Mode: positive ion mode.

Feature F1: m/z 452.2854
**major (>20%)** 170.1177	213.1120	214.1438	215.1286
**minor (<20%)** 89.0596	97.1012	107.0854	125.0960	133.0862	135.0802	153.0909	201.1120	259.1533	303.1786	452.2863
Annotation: Precursor ion composition C21H42NO9+; no structure assigned. It comes off at 5.5 min.
Peak assignments: 452.2863 = precursor | 259.1533 = C13H23O5+ | 215.1286 = C11H19O4+ | 214.1438 = C11H20NO3+ | 213.1120 = C11H17O4+ | 201.1120 = C10H17O4+ | 170.1177 = C9H16NO2+ | 153.0909 = C9H13O2+ | 135.0802 = C9H11O+ | 133.0862 = C6H13O3+ | 125.0960 = C8H13O+ | 107.0854 = C8H11+ | 97.1012 = C7H13+ | 89.0596 = C4H9O2+

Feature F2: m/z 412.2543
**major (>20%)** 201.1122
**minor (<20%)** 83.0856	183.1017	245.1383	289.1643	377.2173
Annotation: Likely formula C18H34O9 ([M+NH4]+, ion C18H38NO9+). It comes off at 5.7 min.
Peak assignments: 377.2173 = C18H33O8+ loss of H2O + NH3 | 201.1122 = C10H17O4+ | 83.0856 = C6H11+
Chance of each structure for C18H34O9 [M+NH4]+: O=C(O)CCCCCCC(=O)OCCOCCOCCOCCOCCO (in silico), p=0.20 | something else, p=0.80

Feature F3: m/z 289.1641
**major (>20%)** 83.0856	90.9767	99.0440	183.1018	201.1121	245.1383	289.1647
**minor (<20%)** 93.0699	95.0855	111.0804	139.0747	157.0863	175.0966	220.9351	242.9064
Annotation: Likely formula C14H24O6 ([M+H]+, ion C14H25O6+). It comes off at 5.3 min.
Peak assignments: 289.1647 = precursor | 245.1383 = C12H21O5+ loss of C2H4O | 201.1121 = C10H17O4+ loss of C4H8O2 | 183.1018 = C10H15O3+ | 175.0966 = C8H15O4+ | 157.0863 = C8H13O3+ | 139.0747 = C8H11O2+ | 111.0804 = C7H11O+ | 99.0440 = C5H7O2+ | 95.0855 = C7H11+ | 93.0699 = C7H9+ | 83.0856 = C6H11+
Chance of each structure for C14H24O6 [M+H]+: O=C1CCCCCCC(=O)OCCOCCOCCO1 (in silico), p=0.16 | something else, p=0.84

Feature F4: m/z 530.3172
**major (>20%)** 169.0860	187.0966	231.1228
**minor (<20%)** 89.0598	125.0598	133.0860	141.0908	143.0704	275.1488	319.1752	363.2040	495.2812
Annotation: Likely formula C23H44O12 ([M+NH4]+, ion C23H48NO12+). It comes off at 5.5 min.
Peak assignments: 495.2812 = C23H43O11+ loss of H2O + NH3 | 275.1488 = C13H23O6+ | 231.1228 = C11H19O5+ | 187.0966 = C9H15O4+ | 169.0860 = C9H13O3+ | 143.0704 = C7H11O3+ | 133.0860 = C6H13O3+ | 125.0598 = C7H9O2+ | 89.0598 = C4H9O2+
Chance of each structure for C23H44O12 [M+NH4]+: O=C(O)CCCCCC(=O)OCCOCCOCCOCCOCCOCCOCCOCCO (in silico), p=0.16 | something else, p=0.84

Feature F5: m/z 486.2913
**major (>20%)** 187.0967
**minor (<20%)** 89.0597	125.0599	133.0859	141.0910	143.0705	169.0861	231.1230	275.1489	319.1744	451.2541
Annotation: Likely formula C21H40O11 ([M+NH4]+, ion C21H44NO11+). It comes off at 5.4 min.
Peak assignments: 451.2541 = C21H39O10+ loss of H2O + NH3 | 231.1230 = C11H19O5+ | 187.0967 = C9H15O4+ | 169.0861 = C9H13O3+ | 143.0705 = C7H11O3+ | 133.0859 = C6H13O3+ | 125.0599 = C7H9O2+ | 89.0597 = C4H9O2+
Chance of each structure for C21H40O11 [M+NH4]+: O=C(O)CCCCCC(=O)OCCOCCOCCOCCOCCOCCOCCO (in silico), p=0.16 | something else, p=0.84

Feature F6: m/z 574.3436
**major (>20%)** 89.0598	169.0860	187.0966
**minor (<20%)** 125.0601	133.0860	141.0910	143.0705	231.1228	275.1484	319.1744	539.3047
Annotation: Likely formula C25H48O13 ([M+NH4]+, ion C25H52NO13+). It comes off at 5.7 min.
Peak assignments: 539.3047 = C25H47O12+ loss of H2O + NH3 | 275.1484 = C13H23O6+ | 231.1228 = C11H19O5+ | 187.0966 = C9H15O4+ | 169.0860 = C9H13O3+ | 143.0705 = C7H11O3+ | 133.0860 = C6H13O3+ | 125.0601 = C7H9O2+ | 89.0598 = C4H9O2+
Chance of each structure for C25H48O13 [M+NH4]+: O=C(O)CCCCCC(=O)OCCOCCOCCOCCOCCOCCOCCOCCOCCO (in silico), p=0.19 | something else, p=0.81

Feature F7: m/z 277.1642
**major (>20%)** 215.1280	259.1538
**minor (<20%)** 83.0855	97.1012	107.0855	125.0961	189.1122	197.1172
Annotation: Likely formula C13H24O6 ([M+H]+, ion C13H25O6+). It comes off at 5.8 min.
Peak assignments: 259.1538 = C13H23O5+ loss of H2O | 215.1280 = C11H19O4+ loss of C2H6O2 | 189.1122 = C9H17O4+ loss of C4H8O2 | 125.0961 = C8H13O+ | 107.0855 = C8H11+ | 97.1012 = C7H13+ | 83.0855 = C6H11+
Chance of each structure for C13H24O6 [M+H]+: bis(2-hydroxyethyl) nonanedioate, O=C(CCCCCCCC(=O)OCCO)OCCO, p=0.48 | 9-[2-(2-hydroxyethoxy)ethoxy]-9-oxononanoic acid, O=C(O)CCCCCCCC(=O)OCCOCCO, p=0.10 | something else, p=0.42

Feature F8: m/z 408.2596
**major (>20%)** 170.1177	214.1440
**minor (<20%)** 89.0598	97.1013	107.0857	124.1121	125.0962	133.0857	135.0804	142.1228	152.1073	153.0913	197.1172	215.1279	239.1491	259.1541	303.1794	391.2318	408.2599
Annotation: Formula only (level 4): ion C19H38NO8+; adduct uncertain. It comes off at 5.3 min.
Peak assignments: 408.2599 = precursor | 391.2318 = C19H35O8+ loss of NH3 | 303.1794 = C15H27O6+ | 259.1541 = C13H23O5+ | 215.1279 = C11H19O4+ | 214.1440 = C11H20NO3+ | 197.1172 = C11H17O3+ | 170.1177 = C9H16NO2+ | 153.0913 = C9H13O2+ | 135.0804 = C9H11O+ | 133.0857 = C6H13O3+ | 125.0962 = C8H13O+ | 107.0857 = C8H11+ | 97.1013 = C7H13+ | 89.0598 = C4H9O2+

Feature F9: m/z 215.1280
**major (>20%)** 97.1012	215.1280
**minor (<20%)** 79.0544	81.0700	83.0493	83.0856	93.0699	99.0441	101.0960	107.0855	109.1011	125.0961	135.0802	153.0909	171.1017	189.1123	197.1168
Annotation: Ion formula C11H19O4+; adduct and structure open. It comes off at 5.4 min.
Peak assignments: 215.1280 = precursor | 197.1168 = C11H17O3+ loss of H2O | 189.1123 = C9H17O4+ loss of C2H2 | 153.0909 = C9H13O2+ loss of C2H6O2 | 135.0802 = C9H11O+ loss of C2H8O3 | 125.0961 = C8H13O+ loss of C3H6O3 | 109.1011 = C8H13+ | 107.0855 = C8H11+ | 97.1012 = C7H13+ | 93.0699 = C7H9+ | 83.0856 = C6H11+ | 83.0493 = C5H7O+ | 81.0700 = C6H9+ | 79.0544 = C6H7+

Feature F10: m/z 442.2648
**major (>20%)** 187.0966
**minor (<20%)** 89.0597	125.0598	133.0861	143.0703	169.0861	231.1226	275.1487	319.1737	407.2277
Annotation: Likely formula C19H36O10 ([M+NH4]+, ion C19H40NO10+). It comes off at 5.2 min.
Peak assignments: 407.2277 = C19H35O9+ loss of H2O + NH3 | 231.1226 = C11H19O5+ | 187.0966 = C9H15O4+ | 169.0861 = C9H13O3+ | 143.0703 = C7H11O3+ | 133.0861 = C6H13O3+ | 125.0598 = C7H9O2+ | 89.0597 = C4H9O2+
Chance of each structure for C19H36O10 [M+NH4]+: O=C(O)CCCCCC(=O)OCCOCCOCCOCCOCCOCCO (in silico), p=0.16 | something else, p=0.84

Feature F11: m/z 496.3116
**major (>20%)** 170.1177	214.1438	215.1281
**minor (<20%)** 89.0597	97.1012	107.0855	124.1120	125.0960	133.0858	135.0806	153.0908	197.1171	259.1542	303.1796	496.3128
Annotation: Best ion formula, uncertain: C23H46NO10+. It comes off at 5.6 min.
Peak assignments: 496.3128 = precursor | 303.1796 = C15H27O6+ | 259.1542 = C13H23O5+ | 215.1281 = C11H19O4+ | 214.1438 = C11H20NO3+ | 170.1177 = C9H16NO2+ | 153.0908 = C9H13O2+ | 135.0806 = C9H11O+ | 133.0858 = C6H13O3+ | 125.0960 = C8H13O+ | 124.1120 = C8H14N+ | 107.0855 = C8H11+ | 97.1012 = C7H13+ | 89.0597 = C4H9O2+

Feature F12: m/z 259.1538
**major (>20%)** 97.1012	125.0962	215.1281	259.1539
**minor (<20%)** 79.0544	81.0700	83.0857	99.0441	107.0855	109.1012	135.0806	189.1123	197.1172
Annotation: Ion formula C13H23O5+; adduct and structure open. May be an in-source fragment of F7. It comes off at 5.7 min.
Peak assignments: 259.1539 = precursor | 215.1281 = C11H19O4+ loss of C2H4O | 197.1172 = C11H17O3+ loss of C2H6O2 | 189.1123 = C9H17O4+ loss of C4H6O | 135.0806 = C9H11O+ | 125.0962 = C8H13O+ | 107.0855 = C8H11+ | 99.0441 = C5H7O2+ | 97.1012 = C7H13+ | 83.0857 = C6H11+ | 81.0700 = C6H9+ | 79.0544 = C6H7+

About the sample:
Source given for the study: environmental samples
Mass spectrometer: Q Exactive
Preparation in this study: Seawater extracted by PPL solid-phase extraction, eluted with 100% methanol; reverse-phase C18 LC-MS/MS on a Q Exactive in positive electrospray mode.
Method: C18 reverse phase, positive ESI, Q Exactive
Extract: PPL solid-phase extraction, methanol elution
Material: seawater dissolved organic matter
Project: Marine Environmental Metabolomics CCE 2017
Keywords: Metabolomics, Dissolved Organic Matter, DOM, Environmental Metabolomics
